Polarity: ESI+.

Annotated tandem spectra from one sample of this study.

{"title": 1, "selected_ion_mz": 207.1240, "z": "1+", "rt_seconds": 348, "peak_list": [[58.0657,200,"C3H8N+"],[59.0609,125,"C2H7N2+"],[83.0606,127,"C4H7N2+"],[107.0604,255,"C6H7N2+"],[123.0440,128],[124.0871,999,"C6H10N3+"],[148.0870,352,"C8H10N3+"],[149.0596,106],[149.0712,143,"C8H9N2O+"],[165.1136,626,"C8H13N4+"],[166.0977,247,"C8H12N3O+"],[167.0811,52],[189.0914,106],[189.1137,114,"C10H13N4+"],[190.0974,560,"C10H12N3O+"],[207.1238,562,"C10H15N4O+ precursor"]]}
Result: The ion is C10H15N4O+. Confidence 1.00.

{"title": 2, "selected_ion_mz": 141.1386, "z": "1+", "rt_seconds": 348, "peak_list": [[56.0500,52,"C3H6N+"],[58.0656,345,"C3H8N+"],[59.0609,645,"C2H7N2+"],[60.0449,83],[70.0655,999,"C4H8N+"],[72.0811,332,"C4H10N+"],[74.0967,155,"C4H12N+"],[82.0654,156,"C5H8N+"],[83.0492,66],[84.0808,56,"C5H10N+"],[96.0809,311,"C6H10N+"],[97.0762,45,"C5H9N2+"],[98.0965,735,"C6H12N+"],[99.0917,583,"C5H11N2+"],[100.1121,51,"C6H14N+"],[101.0710,249],[124.1122,322,"C8H14N+"],[141.1386,723,"C8H17N2+ precursor"]]}
Result: C8H17N2+; most likely C8H16N2 as [M+H]+. No structure assigned. Confidence 0.85.

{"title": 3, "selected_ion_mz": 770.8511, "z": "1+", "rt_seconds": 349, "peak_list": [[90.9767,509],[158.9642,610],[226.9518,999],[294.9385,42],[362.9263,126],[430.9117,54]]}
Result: Unknown.

{"title": 4, "selected_ion_mz": 178.1225, "z": "1+", "rt_seconds": 350, "peak_list": [[58.0657,218,"C3H8N+"],[91.0543,159,"C7H7+"],[91.9254,23],[118.0861,85],[119.0493,523,"C8H7O+"],[121.0761,74],[136.0482,24],[136.0863,42],[137.1071,34],[138.1018,33],[149.1198,41],[161.1078,37],[162.1026,69],[178.1222,999,"C11H16NO+ precursor"]]}
Result: The ion is C11H16NO+. Confidence 1.00.
Candidates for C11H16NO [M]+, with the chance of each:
(2-formylphenyl)methyl-trimethylazanium, C[N+](C)(C)Cc1ccccc1C=O (8%)
(3-formylphenyl)methyl-trimethylazanium, C[N+](C)(C)Cc1cccc(C=O)c1 (5%)
none of these (87%)

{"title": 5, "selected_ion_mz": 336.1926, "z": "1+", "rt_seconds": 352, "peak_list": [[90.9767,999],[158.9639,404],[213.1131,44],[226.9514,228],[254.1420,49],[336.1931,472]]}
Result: Unknown.

{"title": 6, "selected_ion_mz": 137.1073, "z": "1+", "rt_seconds": 352, "peak_list": [[94.0404,16],[95.0602,27,"C5H7N2+"],[96.0556,20],[96.0809,24,"C6H10N+"],[97.0761,61,"C5H9N2+"],[107.0491,14],[109.0758,52,"C6H9N2+"],[119.0606,13],[120.0557,16],[121.0512,24],[137.1074,999,"C8H13N2+ precursor"]]}
Result: The ion is C8H13N2+. Confidence 1.00.
